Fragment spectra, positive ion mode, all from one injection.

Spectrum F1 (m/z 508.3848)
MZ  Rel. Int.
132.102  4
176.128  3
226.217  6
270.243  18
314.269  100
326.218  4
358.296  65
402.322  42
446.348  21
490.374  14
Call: C26H54NO8+ fits the precursor and fragments; [M+H]+ of C26H53NO8. Structure not assigned. tR 4.8 min.

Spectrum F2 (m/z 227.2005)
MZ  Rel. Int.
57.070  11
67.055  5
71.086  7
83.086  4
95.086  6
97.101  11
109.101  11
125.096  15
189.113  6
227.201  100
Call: Ion formula C14H27O2+; adduct and structure open. tR 4.5 min.

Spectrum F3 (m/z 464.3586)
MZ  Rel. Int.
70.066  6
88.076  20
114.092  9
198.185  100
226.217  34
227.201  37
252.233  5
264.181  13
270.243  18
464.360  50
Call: Tentative composition C24H50NO7+. Another ion of the same compound would help confirm this. tR 4.7 min.

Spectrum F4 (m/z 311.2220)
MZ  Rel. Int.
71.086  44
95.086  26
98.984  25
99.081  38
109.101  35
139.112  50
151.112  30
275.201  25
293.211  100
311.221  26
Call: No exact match. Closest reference: FA 18:3;O ([M+H]+ 295.2268), shifted by +15.9949 (+O). Ion C18H31O4+, neutral C18H30O4. Treat the relationship as a lead only. tR 4.1 min.

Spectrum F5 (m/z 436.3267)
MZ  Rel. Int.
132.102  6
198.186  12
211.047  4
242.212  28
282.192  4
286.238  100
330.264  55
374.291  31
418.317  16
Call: Tentative composition C22H46NO7+. tR 4.3 min.

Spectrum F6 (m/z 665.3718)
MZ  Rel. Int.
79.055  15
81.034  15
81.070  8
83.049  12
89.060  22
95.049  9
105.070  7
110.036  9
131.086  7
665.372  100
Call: Likely formula C30H58O14 ([M+Na]+, ion C30H58NaO14+). Another ion of the same compound would help confirm this. tR 3.8 min.

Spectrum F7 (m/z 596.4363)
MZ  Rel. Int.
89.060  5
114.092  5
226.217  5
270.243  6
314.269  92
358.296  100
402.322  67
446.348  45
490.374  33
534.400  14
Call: Likely formula C30H61NO10 ([M+H]+, ion C30H62NO10+). Likely class: Fatty Acyls. tR 4.8 min.

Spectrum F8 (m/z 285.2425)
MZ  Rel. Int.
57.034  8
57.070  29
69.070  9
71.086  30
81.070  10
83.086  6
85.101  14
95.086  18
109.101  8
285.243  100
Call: MG 14:0, C17H34O4, [M+H-H2O]+ (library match). tR 4.8 min.

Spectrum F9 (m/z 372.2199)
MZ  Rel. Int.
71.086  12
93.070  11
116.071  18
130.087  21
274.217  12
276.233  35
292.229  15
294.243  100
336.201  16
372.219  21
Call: Ion formula C19H34NO4S+; adduct and structure open. tR 4.4 min.

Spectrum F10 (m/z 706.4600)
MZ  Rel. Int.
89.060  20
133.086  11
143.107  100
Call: Likely formula C32H64O15 ([M+NH4]+, ion C32H68NO15+). tR 4.0 min.
Chance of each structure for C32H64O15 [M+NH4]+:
CCCCCC(=O)OCCOCCOCCOCCOCCOCCOCCOCCOCCOCCOCCOCCOCCO (in silico) (18%)
not listed (82%)

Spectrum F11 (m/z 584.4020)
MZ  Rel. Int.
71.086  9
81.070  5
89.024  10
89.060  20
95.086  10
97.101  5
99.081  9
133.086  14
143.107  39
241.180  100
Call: Likely formula C28H54O11 ([M+NH4]+, ion C28H58NO11+). tR 4.5 min.

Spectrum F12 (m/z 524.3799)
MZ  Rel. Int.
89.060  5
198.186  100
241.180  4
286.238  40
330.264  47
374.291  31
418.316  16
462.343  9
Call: Ion formula C26H54NO9+; adduct and structure open. Another ion of the same compound would help confirm this. tR 4.3 min.

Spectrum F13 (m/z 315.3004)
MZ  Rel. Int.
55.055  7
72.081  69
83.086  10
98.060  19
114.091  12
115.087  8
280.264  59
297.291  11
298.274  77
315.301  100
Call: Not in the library, but it fragments like 3-hydroxylauroyl putrescine (CCCCCCCCCC(O)CC(=O)NCCCCN) offset by +28.0313 = +C2H4. So [M+H]+ of C18H38N2O2. Reads as C2H4 more (chain two carbons longer, or two methyls). tR 4.4 min.

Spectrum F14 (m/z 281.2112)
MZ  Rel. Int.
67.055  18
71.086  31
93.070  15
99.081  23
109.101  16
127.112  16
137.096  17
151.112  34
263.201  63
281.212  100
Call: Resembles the [M+H-H2O]+ spectrum of FA 18:3;O2 (m/z 293.2111); the precursor differs by -C. Ion formula C17H29O3+. The scaffold is a hypothesis. tR 4.8 min.

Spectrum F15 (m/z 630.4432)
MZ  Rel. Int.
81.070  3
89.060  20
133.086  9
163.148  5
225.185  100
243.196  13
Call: Likely formula C30H60O12 ([M+NH4]+, ion C30H64NO12+). tR 4.3 min.

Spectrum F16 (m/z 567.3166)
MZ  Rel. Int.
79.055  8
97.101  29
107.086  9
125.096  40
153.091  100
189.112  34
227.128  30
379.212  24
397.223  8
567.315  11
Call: Tentative composition C30H47O10+. Another ion of the same compound would help confirm this. tR 4.7 min.

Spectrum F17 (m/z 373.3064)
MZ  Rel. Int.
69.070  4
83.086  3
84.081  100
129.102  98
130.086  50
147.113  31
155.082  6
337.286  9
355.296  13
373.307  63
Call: Likely formula C20H40N2O4 ([M+H]+, ion C20H41N2O4+). tR 4.2 min.
Chance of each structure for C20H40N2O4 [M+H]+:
3-hydroxytetradecanoyl lysine, CCCCCCCCCCCC(O)CC(=O)NC(CCCCN)C(=O)O (in silico) (12%)
not listed (88%)

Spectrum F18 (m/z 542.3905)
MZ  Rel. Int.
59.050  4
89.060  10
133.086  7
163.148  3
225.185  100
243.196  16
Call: Likely formula C26H52O10 ([M+NH4]+, ion C26H56NO10+). Likely class: Fatty Acyls. tR 4.2 min.
Chance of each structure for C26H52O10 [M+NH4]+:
O=C(CCCCCCCCCCCO)OCCOCCOCCOCCOCCOCCOCCO (in silico) (12%)
not listed (88%)

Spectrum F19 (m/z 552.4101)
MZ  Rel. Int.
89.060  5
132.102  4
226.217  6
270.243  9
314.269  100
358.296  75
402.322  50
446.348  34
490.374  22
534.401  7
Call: Formula only (level 4): C28H57NO9, [M+H]+. tR 4.8 min.

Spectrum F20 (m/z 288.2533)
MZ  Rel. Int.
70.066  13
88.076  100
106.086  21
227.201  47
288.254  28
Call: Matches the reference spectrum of Lauryl diethanolamide. Formula C16H33NO3, ion [M+H]+, structure CCCCCCCCCCCC(=O)N(CCO)CCO. Chain, branch and double-bond positions are not determined. tR 4.5 min.

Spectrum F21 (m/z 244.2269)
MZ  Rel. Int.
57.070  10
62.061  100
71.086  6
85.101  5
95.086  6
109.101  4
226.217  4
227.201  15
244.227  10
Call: [M+H]+, C14H29NO2, CCCCCCCCCCCC(=O)NCCO, N-lauroylethanolamine [level 2] Lipid shorthand: NAE 12:0. Chain isomers are possible. Class: Organic nitrogen compounds / Organonitrogen compounds. tR 4.8 min.

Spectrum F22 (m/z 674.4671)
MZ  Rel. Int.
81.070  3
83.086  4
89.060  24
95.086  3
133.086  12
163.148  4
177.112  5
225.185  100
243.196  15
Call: Likely formula C32H64O13 ([M+NH4]+, ion C32H68NO13+). tR 4.3 min.
Chance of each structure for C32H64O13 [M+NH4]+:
O=C(CCCCCCCCCCCO)OCCOCCOCCOCCOCCOCCOCCOCCOCCOCCO (in silico) (12%)
O=C(O)CCCCCCCCCCCOCCOCCOCCOCCOCCOCCOCCOCCOCCOCCO (in silico) (3%)
not listed (85%)

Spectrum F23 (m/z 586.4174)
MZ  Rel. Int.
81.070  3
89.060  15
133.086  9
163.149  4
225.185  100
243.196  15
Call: Likely formula C28H56O11 ([M+NH4]+, ion C28H60NO11+). Likely class: Fatty Acyls. tR 4.2 min.

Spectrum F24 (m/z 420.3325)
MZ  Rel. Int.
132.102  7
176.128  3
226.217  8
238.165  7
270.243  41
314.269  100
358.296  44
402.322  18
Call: Likely formula C22H45NO6 ([M+H]+, ion C22H46NO6+). Likely class: Fatty Acyls. tR 4.8 min.
Chance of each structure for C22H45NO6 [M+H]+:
CCCCCCCCCCCC(=O)N(CCOCCO)CCOCCOCCO (in silico) (17%)
not listed (83%)

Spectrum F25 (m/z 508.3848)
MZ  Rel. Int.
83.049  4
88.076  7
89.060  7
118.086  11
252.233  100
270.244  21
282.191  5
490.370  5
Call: Formula only (level 4): ion C26H54NO8+; adduct uncertain. tR 4.2 min.

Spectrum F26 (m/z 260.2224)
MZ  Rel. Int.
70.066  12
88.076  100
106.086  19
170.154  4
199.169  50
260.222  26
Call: Likely formula C14H29NO3 ([M+H]+, ion C14H30NO3+). Likely class: Fatty Acyls. tR 4.0 min.
Chance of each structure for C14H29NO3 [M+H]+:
N,N-bis(2-hydroxyethyl)decanamide, CCCCCCCCCC(=O)N(CCO)CCO (30%)
2-(2-hydroxyethylamino)ethyl decanoate, CCCCCCCCCC(=O)OCCNCCO (9%)
not listed (61%)

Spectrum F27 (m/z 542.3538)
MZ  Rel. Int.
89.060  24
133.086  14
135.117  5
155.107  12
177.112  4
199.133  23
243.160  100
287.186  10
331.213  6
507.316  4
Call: Likely formula C25H48O11 ([M+NH4]+, ion C25H52NO11+). tR 4.0 min.
Chance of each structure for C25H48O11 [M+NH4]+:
O=C(O)CCCCCCCCCC(=O)OCCOCCOCCOCCOCCOCCOCCO (in silico) (16%)
not listed (84%)

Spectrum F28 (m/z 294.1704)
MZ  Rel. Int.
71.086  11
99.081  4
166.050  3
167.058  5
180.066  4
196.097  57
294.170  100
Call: Ion formula C16H24NO4+; adduct and structure open. tR 4.6 min.

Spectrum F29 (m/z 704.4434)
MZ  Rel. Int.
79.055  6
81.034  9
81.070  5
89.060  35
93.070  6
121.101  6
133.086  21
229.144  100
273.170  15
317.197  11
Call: Likely formula C32H62O15 ([M+NH4]+, ion C32H66NO15+). tR 3.9 min.
Chance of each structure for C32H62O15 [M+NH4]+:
O=C(O)CCCCCCCCC(=O)OCCOCCOCCOCCOCCOCCOCCOCCOCCOCCOCCO (in silico) (12%)
O=C(CCCCCCCCC(=O)OCCOCCOCCOCCOCCOCCO)OCCOCCOCCOCCOCCO (in silico) (4%)
not listed (84%)

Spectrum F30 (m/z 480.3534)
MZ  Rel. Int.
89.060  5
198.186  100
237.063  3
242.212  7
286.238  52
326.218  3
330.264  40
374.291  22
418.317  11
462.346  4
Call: Precursor ion composition C24H50NO8+; no structure assigned. tR 4.3 min.

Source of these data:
Source: Homo sapiens
MS platform: Q Exactive
Clinical group: Staphylococcus aureus device infection
Time: day 18
Method: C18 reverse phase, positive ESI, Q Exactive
Treatment: bacteriophage therapy with antibiotics
Extract: methanol-water (4:1)
Material: saliva swab
Project: Bacteriophage
